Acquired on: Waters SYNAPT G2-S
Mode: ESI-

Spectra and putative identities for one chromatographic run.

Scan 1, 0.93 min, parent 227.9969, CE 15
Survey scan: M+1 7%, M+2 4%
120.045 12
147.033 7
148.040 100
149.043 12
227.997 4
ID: C8H6NO5S-; most likely C8H7NO5S as [M-H]-. No structure assigned. Estimated probability 0.99.
Annotated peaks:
  120.045 C7H6NO- loss of CO4S
  148.040 C8H6NO2- loss of SO3
  227.997 C8H6NO5S- (precursor)
Candidates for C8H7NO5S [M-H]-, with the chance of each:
  22% (2-oxo-1,3-dihydroindol-5-yl) hydrogen sulfate, O=C1Cc2cc(OS(=O)(=O)O)ccc2N1
  7% (5-hydroxy-1H-indol-6-yl) hydrogen sulfate, O=S(=O)(O)Oc1cc2[nH]ccc2cc1O
  4% O=C1Cc2ccc(OS(=O)(=O)O)cc2N1 (in silico)
  67% none of these

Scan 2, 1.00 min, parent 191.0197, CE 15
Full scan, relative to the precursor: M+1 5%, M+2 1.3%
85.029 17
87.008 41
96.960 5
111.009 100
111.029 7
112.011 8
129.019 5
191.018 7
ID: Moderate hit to Citric acid, O=C(O)CC(O)(CC(=O)O)C(=O)O; C6H8O7 as [M-H]-. The formula is firmer than the structure.
Annotated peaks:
  85.029 C4H5O2- loss of C2H2O5
  87.008 C3H3O3- loss of C3H4O4
  111.009 C5H3O3- loss of CH4O4
  129.019 C5H5O4- loss of CH2O3

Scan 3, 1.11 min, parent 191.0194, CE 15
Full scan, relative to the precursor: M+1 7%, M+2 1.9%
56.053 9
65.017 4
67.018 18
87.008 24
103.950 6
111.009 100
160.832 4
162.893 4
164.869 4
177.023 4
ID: Citric acid, O=C(O)CC(O)(CC(=O)O)C(=O)O or a close isomer (C6H8O7, [M-H]-). Estimated probability 0.95.
Annotated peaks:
  87.008 C3H3O3- loss of C3H4O4
  111.009 C5H3O3- loss of CH4O4
Candidates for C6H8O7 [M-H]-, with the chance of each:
  44% Citric acid, O=C(O)CC(O)(CC(=O)O)C(=O)O
  5% 2-(dioxiran-3-ylmethyl)-2-hydroxybutanedioic acid, O=C(O)CC(O)(CC1OO1)C(=O)O
  51% none of these

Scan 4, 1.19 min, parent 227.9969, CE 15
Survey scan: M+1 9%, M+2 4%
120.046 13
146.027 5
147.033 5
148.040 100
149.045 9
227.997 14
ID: Composition C8H6NO5S-; not identified further. Estimated probability 1.00.
Annotated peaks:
  120.046 C7H6NO- loss of CO4S
  148.040 C8H6NO2- loss of SO3
  227.997 C8H6NO5S- (precursor)

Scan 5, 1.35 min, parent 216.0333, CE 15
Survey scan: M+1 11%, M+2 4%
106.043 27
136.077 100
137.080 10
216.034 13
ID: C8H10NO4S-; most likely C8H11NO4S as [M-H]-. No structure assigned. Class: Organic sulfuric acids and derivatives. Estimated probability 0.99.
Annotated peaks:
  136.077 C8H10NO- loss of SO3
  216.034 C8H10NO4S- (precursor)
Candidates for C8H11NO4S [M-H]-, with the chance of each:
  17% Tyramine O-sulfate, NCCc1ccc(OS(=O)(=O)O)cc1
  12% m-tyramine sulfate, NCCc1cccc(OS(=O)(=O)O)c1
  5% CNCc1cccc(OS(=O)(=O)O)c1 (in silico)
  66% none of these

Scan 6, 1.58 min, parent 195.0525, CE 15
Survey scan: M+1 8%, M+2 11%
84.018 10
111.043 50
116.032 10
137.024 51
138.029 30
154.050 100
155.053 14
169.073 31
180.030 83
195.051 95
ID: C7H7N4O3-; most likely C7H8N4O3 as [M-H]-. No structure assigned. Class: Imidazopyrimidines. Estimated probability 0.92.
Candidates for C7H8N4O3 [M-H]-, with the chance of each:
  25% 1,7-dimethyluric acid, Cn1c(=O)[nH]c2[nH]c(=O)n(C)c2c1=O
  13% 1,3-dimethyluric acid, Cn1c(=O)c2[nH]c(=O)[nH]c2n(C)c1=O
  8% 6,8-dihydroxy-3,7-dimethylpurin-2-one, Cn1c(=O)[nH]c(=O)c2c1[nH]c(=O)n2C
  7% 1,9-dimethyluric acid, Cn1c(=O)[nH]c2c([nH]c(=O)n2C)c1=O
  5% Cn1c(=O)n(C)c2c(=O)[nH]c(=O)[nH]c21
  42% none of these

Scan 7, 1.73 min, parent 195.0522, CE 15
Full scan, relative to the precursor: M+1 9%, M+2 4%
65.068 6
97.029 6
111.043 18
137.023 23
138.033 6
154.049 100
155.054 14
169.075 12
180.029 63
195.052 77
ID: C7H7N4O3-; most likely C7H8N4O3 as [M-H]-. No structure assigned. Estimated probability 0.95.
Annotated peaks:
  97.029 C5H5O2- loss of C2H2N4O
  195.052 C7H7N4O3- (precursor)
Candidates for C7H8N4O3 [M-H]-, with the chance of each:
  31% 1,7-dimethyluric acid, Cn1c(=O)[nH]c2[nH]c(=O)n(C)c2c1=O
  14% 1,3-dimethyluric acid, Cn1c(=O)c2[nH]c(=O)[nH]c2n(C)c1=O
  12% 6,8-dihydroxy-3,7-dimethylpurin-2-one, Cn1c(=O)[nH]c(=O)c2c1[nH]c(=O)n2C
  6% 1,9-dimethyluric acid, Cn1c(=O)[nH]c2c([nH]c(=O)n2C)c1=O
  3% COc1nc2[nH]c(O)nc2c(=O)n1C (in silico)
  34% none of these

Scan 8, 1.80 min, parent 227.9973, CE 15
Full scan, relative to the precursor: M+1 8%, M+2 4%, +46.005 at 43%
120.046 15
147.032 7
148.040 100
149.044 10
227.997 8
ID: Composition C8H6NO5S-; not identified further. Estimated probability 1.00.
Annotated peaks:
  120.046 C7H6NO- loss of CO4S
  148.040 C8H6NO2- loss of SO3
  227.997 C8H6NO5S- (precursor)

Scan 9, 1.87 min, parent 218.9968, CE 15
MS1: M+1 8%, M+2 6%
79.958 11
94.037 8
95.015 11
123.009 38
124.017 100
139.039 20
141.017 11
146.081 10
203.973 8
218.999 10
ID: C7H7O6S-; most likely C7H8O6S as [M-H]-. No structure assigned. Estimated probability 0.95.
Annotated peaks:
  95.015 C5H3O2- loss of C2H4O4S
  139.039 C7H7O3- loss of SO3
  218.999 C7H7O6S- (precursor)
Candidates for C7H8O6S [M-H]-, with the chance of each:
  9% Methylpyrogallol sulfate 1, COc1cccc(O)c1OS(=O)(=O)O
  7% Methylpyrogallol sulfate 2, COc1cccc(OS(=O)(=O)O)c1O
  4% 2-methylpyrogallol sulfate, COc1c(O)cccc1OS(=O)(=O)O
  80% none of these

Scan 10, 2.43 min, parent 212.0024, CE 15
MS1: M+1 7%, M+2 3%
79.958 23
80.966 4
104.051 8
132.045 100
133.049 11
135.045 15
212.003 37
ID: Formula C8H7NO4S, ion [M-H]-. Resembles Indoxyl sulfate (S(=O)(=O)(O)Oc1c[nH]c2ccccc12) but not peak for peak; possibly an isomer.
Annotated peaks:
  80.966 HO3S- loss of C8H5NO
  104.051 C7H6N- loss of CO4S
  132.045 C8H6NO- loss of SO3
  212.003 C8H6NO4S- (precursor)

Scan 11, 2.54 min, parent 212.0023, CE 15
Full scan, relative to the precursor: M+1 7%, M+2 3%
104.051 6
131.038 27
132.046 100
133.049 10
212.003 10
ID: Composition C8H6NO4S-; not identified further. Estimated probability 1.00.
Annotated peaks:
  104.051 C7H6N- loss of CO4S
  132.046 C8H6NO- loss of SO3
  212.003 C8H6NO4S- (precursor)

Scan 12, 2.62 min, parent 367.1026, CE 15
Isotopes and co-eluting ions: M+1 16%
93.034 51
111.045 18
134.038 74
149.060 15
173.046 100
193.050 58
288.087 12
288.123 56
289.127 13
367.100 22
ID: Composition C17H19O9-; not identified further. Estimated probability 1.00.
Annotated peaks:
  93.034 C6H5O-
  111.045 C6H7O2-
  149.060 C9H9O2-
  173.046 C7H9O5- loss of C10H10O4
  193.050 C10H9O4- loss of C7H10O5
  367.100 C17H19O9- (precursor)

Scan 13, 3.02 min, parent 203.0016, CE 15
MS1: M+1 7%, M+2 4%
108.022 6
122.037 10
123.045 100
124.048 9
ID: C7H7O5S-; most likely C7H8O5S as [M-H]-. No structure assigned. Estimated probability 0.98.
Annotated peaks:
  123.045 C7H7O2- loss of SO3
Candidates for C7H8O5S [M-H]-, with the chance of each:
  26% 2-Methoxyphenol sulfate, COc1ccccc1OS(=O)(=O)O
  7% 3-Methoxyphenol sulfate, COc1cccc(OS(=O)(=O)O)c1
  67% none of these

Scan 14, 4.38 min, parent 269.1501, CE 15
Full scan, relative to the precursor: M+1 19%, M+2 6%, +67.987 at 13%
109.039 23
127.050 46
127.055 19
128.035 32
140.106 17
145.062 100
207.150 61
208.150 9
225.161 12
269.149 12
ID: Composition C13H21N2O4-; not identified further. Class: Carboxylic acids and derivatives. Estimated probability 1.00.
Annotated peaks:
  127.055 C10H7- loss of C3H14N2O4
  128.035 C5H6NO3- loss of C8H15NO
  145.062 C5H9N2O3- loss of C8H12O
  207.150 C12H19N2O- loss of CH2O3
  225.161 C12H21N2O2- loss of CO2
  269.149 C13H21N2O4- (precursor)

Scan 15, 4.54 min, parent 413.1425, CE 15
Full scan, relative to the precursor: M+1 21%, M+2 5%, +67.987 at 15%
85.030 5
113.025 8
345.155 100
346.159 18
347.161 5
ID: Composition C17H26NaO10-; not identified further. Another ion of the same compound would help confirm this. Estimated probability 0.97.
Annotated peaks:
  85.030 C4H5O2-
  113.025 C5H5O3-

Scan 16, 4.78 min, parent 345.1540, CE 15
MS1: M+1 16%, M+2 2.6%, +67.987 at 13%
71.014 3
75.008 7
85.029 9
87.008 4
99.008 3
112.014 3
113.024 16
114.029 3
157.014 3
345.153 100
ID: Composition C16H25O8-; not identified further. Estimated probability 1.00.
Annotated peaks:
  71.014 C3H3O2-
  75.008 C2H3O3-
  85.029 C4H5O2-
  87.008 C3H3O3-
  99.008 C4H3O3-
  113.024 C5H5O3-
  157.014 C6H5O5- loss of C10H20O3
  345.153 C16H25O8- (precursor)

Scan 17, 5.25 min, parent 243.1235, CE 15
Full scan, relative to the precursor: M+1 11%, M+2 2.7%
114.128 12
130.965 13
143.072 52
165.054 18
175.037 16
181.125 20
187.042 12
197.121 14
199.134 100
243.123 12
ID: Composition C12H19O5-; not identified further. Estimated probability 0.96.
Annotated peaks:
  143.072 C7H11O3- loss of C5H8O2
  181.125 C11H17O2- loss of CH2O3
  199.134 C11H19O3- loss of CO2
  243.123 C12H19O5- (precursor)

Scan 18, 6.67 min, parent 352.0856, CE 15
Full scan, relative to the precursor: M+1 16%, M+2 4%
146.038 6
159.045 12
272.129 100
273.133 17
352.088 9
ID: C16H18NO6S-; most likely C16H19NO6S as [M-H]-. No structure assigned. Estimated probability 0.95.
Annotated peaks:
  159.045 C10H7O2- loss of C6H11NO4S
  272.129 C16H18NO3- loss of SO3
  352.088 C16H18NO6S- (precursor)

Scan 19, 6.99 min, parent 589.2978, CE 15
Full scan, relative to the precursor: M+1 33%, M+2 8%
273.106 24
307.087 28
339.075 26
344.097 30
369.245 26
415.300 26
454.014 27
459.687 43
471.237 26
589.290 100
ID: No confident match or formula.

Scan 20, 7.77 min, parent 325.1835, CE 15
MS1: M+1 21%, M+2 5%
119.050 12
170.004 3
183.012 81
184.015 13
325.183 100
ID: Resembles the [M-H]- spectrum of C11-LAS (CCCCCCC(CCCC)c1ccc(S(=O)(=O)O)cc1, m/z 311.1686); the precursor differs by +CH2. So [M-H]- of C18H30O3S. Suggests one more CH2 (methylated form or homolog). The scaffold is a hypothesis.
Annotated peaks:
  119.050 C8H7O-
  183.012 C8H7O3S- loss of C10H22
  325.183 C18H29O3S- (precursor)
